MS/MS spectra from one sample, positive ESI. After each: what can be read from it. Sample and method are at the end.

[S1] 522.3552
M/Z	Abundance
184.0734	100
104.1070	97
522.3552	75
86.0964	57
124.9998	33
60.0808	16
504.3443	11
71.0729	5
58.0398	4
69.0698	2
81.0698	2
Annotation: [M+H]+ of LPC 18:1, C26H52NO7P (rule-based lipid annotation).
Assigned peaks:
522.3552: precursor
504.3443: C26H51NO6P+ (loss of H2O)
184.0734: C5H15NO4P+
124.9998: C2H6O4P+
104.1070: C5H14NO+
86.0964: C5H12N+
60.0808: C3H10N+

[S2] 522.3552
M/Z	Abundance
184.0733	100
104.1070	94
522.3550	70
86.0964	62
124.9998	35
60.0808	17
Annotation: lysophosphatidylcholine; LPC 18:1; C26H52NO7P; [M+H]+.
Assigned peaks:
522.3550: precursor
184.0733: C5H15NO4P+
124.9998: C2H6O4P+
104.1070: C5H14NO+
86.0964: C5H12N+
60.0808: C3H10N+

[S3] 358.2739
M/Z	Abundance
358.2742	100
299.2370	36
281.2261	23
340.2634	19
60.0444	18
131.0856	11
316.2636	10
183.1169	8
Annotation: Ion formula C23H36NO2+; adduct and structure open. (p = 0.99).
Assigned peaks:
358.2742: precursor
340.2634: C23H34NO+ (loss of H2O)
316.2636: C21H34NO+ (loss of C2H2O)
299.2370: C21H31O+ (loss of C2H5NO)
281.2261: C21H29+ (loss of C2H7NO2)
183.1169: C14H15+ (loss of C9H21NO2)
131.0856: C10H11+
60.0444: C2H6NO+

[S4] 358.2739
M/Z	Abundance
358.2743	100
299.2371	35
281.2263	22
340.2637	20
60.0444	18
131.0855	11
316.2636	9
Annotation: Ion formula C23H36NO2+; adduct and structure open. (p = 0.99).
Assigned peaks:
358.2743: precursor
340.2637: C23H34NO+ (loss of H2O)
316.2636: C21H34NO+ (loss of C2H2O)
299.2371: C21H31O+ (loss of C2H5NO)
281.2263: C21H29+ (loss of C2H7NO2)
131.0855: C10H11+
60.0444: C2H6NO+

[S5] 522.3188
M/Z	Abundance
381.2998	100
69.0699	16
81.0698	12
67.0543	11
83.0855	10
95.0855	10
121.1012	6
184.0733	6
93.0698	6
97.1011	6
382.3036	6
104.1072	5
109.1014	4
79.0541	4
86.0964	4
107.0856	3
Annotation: Ion formula C25H49NO8P+; adduct and structure open. (p = 1.00).
Assigned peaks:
381.2998: C23H41O4+ (loss of C2H8NO4P)
184.0733: C5H15NO4P+
121.1012: C9H13+
104.1072: C5H14NO+
97.1011: C7H13+
95.0855: C7H11+
93.0698: C7H9+
83.0855: C6H11+
81.0698: C6H9+
69.0699: C5H9+
67.0543: C5H7+

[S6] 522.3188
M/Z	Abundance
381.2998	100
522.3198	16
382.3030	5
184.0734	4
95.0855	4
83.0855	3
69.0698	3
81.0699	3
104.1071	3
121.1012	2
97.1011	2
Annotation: Ion formula C25H49NO8P+; adduct and structure open. Class: Glycerophospholipids. (p = 1.00).
Assigned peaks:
522.3198: precursor
381.2998: C23H41O4+ (loss of C2H8NO4P)
184.0734: C5H15NO4P+

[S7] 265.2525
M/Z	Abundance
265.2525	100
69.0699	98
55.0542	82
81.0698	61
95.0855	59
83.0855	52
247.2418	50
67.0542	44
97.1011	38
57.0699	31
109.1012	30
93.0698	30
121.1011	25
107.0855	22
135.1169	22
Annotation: Ion formula C18H33O+; adduct and structure open. (p = 1.00).
Assigned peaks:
265.2525: precursor
247.2418: C18H31+ (loss of H2O)
135.1169: C10H15+ (loss of C8H18O)
121.1011: C9H13+ (loss of C9H20O)
109.1012: C8H13+ (loss of C10H20O)
107.0855: C8H11+ (loss of C10H22O)
97.1011: C7H13+ (loss of C11H20O)
95.0855: C7H11+ (loss of C11H22O)
93.0698: C7H9+ (loss of C11H24O)
83.0855: C6H11+ (loss of C12H22O)
81.0698: C6H9+ (loss of C12H24O)
69.0699: C5H9+ (loss of C13H24O)
67.0542: C5H7+ (loss of C13H26O)
57.0699: C4H9+
55.0542: C4H7+

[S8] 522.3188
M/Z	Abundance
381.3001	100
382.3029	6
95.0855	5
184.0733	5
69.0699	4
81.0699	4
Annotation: Ion formula C25H49NO8P+; adduct and structure open. (p = 0.99).
Assigned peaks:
381.3001: C23H41O4+ (loss of C2H8NO4P)
184.0733: C5H15NO4P+
95.0855: C7H11+
69.0699: C5H9+

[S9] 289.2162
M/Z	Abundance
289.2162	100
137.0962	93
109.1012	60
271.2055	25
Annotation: Ion formula C19H29O2+; adduct and structure open. (p = 0.99).
Assigned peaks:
289.2162: precursor
271.2055: C19H27O+ (loss of H2O)
137.0962: C9H13O+ (loss of C10H16O)
109.1012: C8H13+ (loss of C11H16O2)
Chance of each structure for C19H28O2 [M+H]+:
cesputularin E, C=C1CCC2CCC=C(C(=O)CC(C)=CC(O)C1)C2(C)C, p=0.06
CC1=C2CCC34CC(CO)C(CCC3C2(C)CCC1=O)C4, p=0.05
not listed, p=0.89

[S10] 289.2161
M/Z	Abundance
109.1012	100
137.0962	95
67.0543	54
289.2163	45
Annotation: Ion formula C19H29O2+; adduct and structure open. (p = 0.98).
Assigned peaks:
289.2163: precursor
137.0962: C9H13O+ (loss of C10H16O)
109.1012: C8H13+ (loss of C11H16O2)
67.0543: C5H7+

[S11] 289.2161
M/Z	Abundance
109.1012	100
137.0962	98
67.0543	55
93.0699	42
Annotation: Ion formula C19H29O2+; adduct and structure open. (p = 0.98).
Assigned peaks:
137.0962: C9H13O+ (loss of C10H16O)
109.1012: C8H13+ (loss of C11H16O2)
93.0699: C7H9+ (loss of C12H20O2)
67.0543: C5H7+

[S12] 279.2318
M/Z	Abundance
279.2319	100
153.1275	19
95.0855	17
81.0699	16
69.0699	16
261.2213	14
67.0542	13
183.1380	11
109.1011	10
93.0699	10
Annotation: Ion formula probably C18H31O2+. (p = 0.80).
Assigned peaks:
279.2319: precursor
261.2213: C18H29O+ (loss of H2O)
183.1380: C11H19O2+ (loss of C7H12)
153.1275: C10H17O+ (loss of C8H14O)
109.1011: C8H13+ (loss of C10H18O2)
95.0855: C7H11+ (loss of C11H20O2)
93.0699: C7H9+ (loss of C11H22O2)
81.0699: C6H9+ (loss of C12H22O2)
69.0699: C5H9+
67.0542: C5H7+

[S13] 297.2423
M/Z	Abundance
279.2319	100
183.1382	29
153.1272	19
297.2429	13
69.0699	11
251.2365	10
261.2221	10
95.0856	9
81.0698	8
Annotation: Ion formula C18H33O3+; adduct and structure open. (p = 1.00).
Assigned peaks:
297.2429: precursor
279.2319: C18H31O2+ (loss of H2O)
261.2221: C18H29O+ (loss of 2 H2O)
251.2365: C17H31O+ (loss of CH2O2)
183.1382: C11H19O2+ (loss of C7H14O)
153.1272: C10H17O+ (loss of C8H16O2)
95.0856: C7H11+
81.0698: C6H9+
69.0699: C5H9+

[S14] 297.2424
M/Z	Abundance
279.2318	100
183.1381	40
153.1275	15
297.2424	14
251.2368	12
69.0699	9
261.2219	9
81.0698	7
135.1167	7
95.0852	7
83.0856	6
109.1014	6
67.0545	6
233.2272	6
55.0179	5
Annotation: Ion formula C18H33O3+; adduct and structure open. (p = 1.00).
Assigned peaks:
297.2424: precursor
279.2318: C18H31O2+ (loss of H2O)
261.2219: C18H29O+ (loss of 2 H2O)
251.2368: C17H31O+ (loss of CH2O2)
233.2272: C17H29+ (loss of CH2O2 + H2O)
183.1381: C11H19O2+ (loss of C7H14O)
153.1275: C10H17O+ (loss of C8H16O2)
135.1167: C10H15+ (loss of C8H18O3)
109.1014: C8H13+ (loss of C10H20O3)
95.0852: C7H11+
83.0856: C6H11+
81.0698: C6H9+
69.0699: C5H9+
67.0545: C5H7+
55.0179: C3H3O+

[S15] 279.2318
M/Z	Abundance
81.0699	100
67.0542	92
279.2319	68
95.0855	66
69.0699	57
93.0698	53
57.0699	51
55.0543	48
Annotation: [M+H]+ of C18H30O2. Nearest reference: FA 18:3; the fit is partial. May be an in-source fragment of S13.
Assigned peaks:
279.2319: precursor
95.0855: C7H11+ (loss of C11H20O2)
93.0698: C7H9+ (loss of C11H22O2)
81.0699: C6H9+ (loss of C12H22O2)
69.0699: C5H9+
67.0542: C5H7+
55.0543: C4H7+

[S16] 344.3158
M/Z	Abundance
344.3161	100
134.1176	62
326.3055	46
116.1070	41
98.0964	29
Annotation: Ion C20H42NO3+, likely [M+H]+ of C20H41NO3; structure open. (p = 1.00).
Assigned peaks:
344.3161: precursor
326.3055: C20H40NO2+ (loss of H2O)
134.1176: C6H16NO2+
116.1070: C6H14NO+
98.0964: C6H12N+
Chance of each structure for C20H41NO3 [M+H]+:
N,N-bis(2-hydroxypropyl)tetradecanamide, CCCCCCCCCCCCCC(=O)N(CC(C)O)CC(C)O, p=0.48
not listed, p=0.52

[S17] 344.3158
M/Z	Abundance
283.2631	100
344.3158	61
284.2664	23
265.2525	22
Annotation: Ion formula C20H42NO3+; adduct and structure open. (p = 1.00).
Assigned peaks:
344.3158: precursor
283.2631: C18H35O2+ (loss of C2H7NO)
265.2525: C18H33O+ (loss of C2H9NO2)

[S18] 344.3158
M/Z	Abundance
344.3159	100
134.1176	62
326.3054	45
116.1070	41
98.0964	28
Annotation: Ion C20H42NO3+, likely [M+H]+ of C20H41NO3; structure open. (p = 1.00).
Assigned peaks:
344.3159: precursor
326.3054: C20H40NO2+ (loss of H2O)
134.1176: C6H16NO2+
116.1070: C6H14NO+
98.0964: C6H12N+
Chance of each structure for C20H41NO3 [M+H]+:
N,N-bis(2-hydroxypropyl)tetradecanamide, CCCCCCCCCCCCCC(=O)N(CC(C)O)CC(C)O, p=0.48
not listed, p=0.52

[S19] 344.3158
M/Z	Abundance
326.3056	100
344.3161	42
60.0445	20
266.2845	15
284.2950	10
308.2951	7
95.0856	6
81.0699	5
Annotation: Ion formula C20H42NO3+; adduct and structure open. (p = 1.00).
Assigned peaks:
344.3161: precursor
326.3056: C20H40NO2+ (loss of H2O)
308.2951: C20H38NO+ (loss of 2 H2O)
284.2950: C18H38NO+ (loss of C2H4O2)
266.2845: C18H36N+ (loss of C2H6O3)
95.0856: C7H11+
81.0699: C6H9+
60.0445: C2H6NO+

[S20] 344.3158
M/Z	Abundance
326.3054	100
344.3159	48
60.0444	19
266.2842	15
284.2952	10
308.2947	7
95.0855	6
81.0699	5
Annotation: Ion formula C20H42NO3+; adduct and structure open. (p = 1.00).
Assigned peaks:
344.3159: precursor
326.3054: C20H40NO2+ (loss of H2O)
308.2947: C20H38NO+ (loss of 2 H2O)
284.2952: C18H38NO+ (loss of C2H4O2)
266.2842: C18H36N+ (loss of C2H6O3)
95.0855: C7H11+
81.0699: C6H9+
60.0444: C2H6NO+

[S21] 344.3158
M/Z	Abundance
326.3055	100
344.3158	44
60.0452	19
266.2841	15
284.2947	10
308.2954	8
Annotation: Ion formula C20H42NO3+; adduct and structure open. (p = 1.00).
Assigned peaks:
344.3158: precursor
326.3055: C20H40NO2+ (loss of H2O)
308.2954: C20H38NO+ (loss of 2 H2O)
284.2947: C18H38NO+ (loss of C2H4O2)
266.2841: C18H36N+ (loss of C2H6O3)
60.0452: C2H6NO+

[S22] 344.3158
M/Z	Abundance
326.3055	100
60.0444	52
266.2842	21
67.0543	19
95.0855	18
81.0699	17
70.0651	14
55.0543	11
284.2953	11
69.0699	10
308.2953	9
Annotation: Ion formula C20H42NO3+; adduct and structure open. (p = 1.00).
Assigned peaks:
326.3055: C20H40NO2+ (loss of H2O)
308.2953: C20H38NO+ (loss of 2 H2O)
284.2953: C18H38NO+ (loss of C2H4O2)
266.2842: C18H36N+ (loss of C2H6O3)
95.0855: C7H11+
81.0699: C6H9+
70.0651: C4H8N+
69.0699: C5H9+
67.0543: C5H7+
60.0444: C2H6NO+
55.0543: C4H7+

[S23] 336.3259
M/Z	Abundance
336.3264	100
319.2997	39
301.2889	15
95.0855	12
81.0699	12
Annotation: Ion formula C22H42NO+; adduct and structure open. (p = 0.96).
Assigned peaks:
336.3264: precursor
319.2997: C22H39O+ (loss of NH3)
301.2889: C22H37+ (loss of H2O + NH3)
95.0855: C7H11+
81.0699: C6H9+

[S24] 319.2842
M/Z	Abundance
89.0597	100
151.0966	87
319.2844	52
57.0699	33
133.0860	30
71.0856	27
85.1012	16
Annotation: [M+H]+, C18H38O4, CCCCCCCCCCCCOCCOCCOCCO, Triethylene Glycol Monododecyl Ether [level 2] Chain isomers are possible.
Assigned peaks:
319.2844: precursor
151.0966: C6H15O4+ (loss of C12H24)
85.1012: C6H13+
71.0856: C5H11+
57.0699: C4H9+

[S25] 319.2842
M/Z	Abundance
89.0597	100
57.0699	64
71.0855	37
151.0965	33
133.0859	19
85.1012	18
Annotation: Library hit: Triethylene Glycol Monododecyl Ether; C18H38O4; [M+H]+; CCCCCCCCCCCCOCCOCCOCCO. The spectrum does not place double bonds or branches.
Assigned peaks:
151.0965: C6H15O4+ (loss of C12H24)
85.1012: C6H13+
71.0855: C5H11+
57.0699: C4H9+

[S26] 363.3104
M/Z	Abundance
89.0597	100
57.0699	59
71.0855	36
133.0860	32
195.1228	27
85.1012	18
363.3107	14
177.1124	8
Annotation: Neutral formula C20H42O5 ([M+H]+); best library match 3,6,9,12-Tetraoxatetracosan-1-ol, SMILES CCCCCCCCCCCCOCCOCCOCCOCCO. Chain, branch and double-bond positions are not determined.
Assigned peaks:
363.3107: precursor
195.1228: C8H19O5+ (loss of C12H24)
85.1012: C6H13+
71.0855: C5H11+
57.0699: C4H9+

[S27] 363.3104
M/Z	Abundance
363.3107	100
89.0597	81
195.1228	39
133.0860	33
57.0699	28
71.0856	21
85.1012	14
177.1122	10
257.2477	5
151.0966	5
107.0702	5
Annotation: C20H42O5, seen as [M+H]+. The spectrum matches 3,6,9,12-Tetraoxatetracosan-1-ol, C(CCCCCCCCC)CCOCCOCCOCCOCCO (MSI level 2). Chain, branch and double-bond positions are not determined.
Assigned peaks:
363.3107: precursor
257.2477: C16H33O2+ (loss of C4H10O3)
195.1228: C8H19O5+ (loss of C12H24)
151.0966: C6H15O4+
107.0702: C4H11O3+
85.1012: C6H13+
71.0856: C5H11+
57.0699: C4H9+

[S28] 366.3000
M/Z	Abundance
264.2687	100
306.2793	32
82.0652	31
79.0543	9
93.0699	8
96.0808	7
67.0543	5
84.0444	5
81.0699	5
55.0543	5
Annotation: Ion formula C22H40NO3+; adduct and structure open. (p = 0.99).
Assigned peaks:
306.2793: C20H36NO+ (loss of C2H4O2)
264.2687: C18H34N+ (loss of C4H6O3)
96.0808: C6H10N+
93.0699: C7H9+
84.0444: C4H6NO+
82.0652: C5H8N+
81.0699: C6H9+
79.0543: C6H7+
67.0543: C5H7+
55.0543: C4H7+

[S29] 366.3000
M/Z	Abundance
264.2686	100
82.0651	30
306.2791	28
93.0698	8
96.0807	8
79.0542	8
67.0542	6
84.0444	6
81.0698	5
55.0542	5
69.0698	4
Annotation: Ion formula C22H40NO3+; adduct and structure open. (p = 0.99).
Assigned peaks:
306.2791: C20H36NO+ (loss of C2H4O2)
264.2686: C18H34N+ (loss of C4H6O3)
96.0807: C6H10N+
93.0698: C7H9+
84.0444: C4H6NO+
82.0651: C5H8N+
81.0698: C6H9+
79.0542: C6H7+
69.0698: C5H9+
67.0542: C5H7+
55.0542: C4H7+
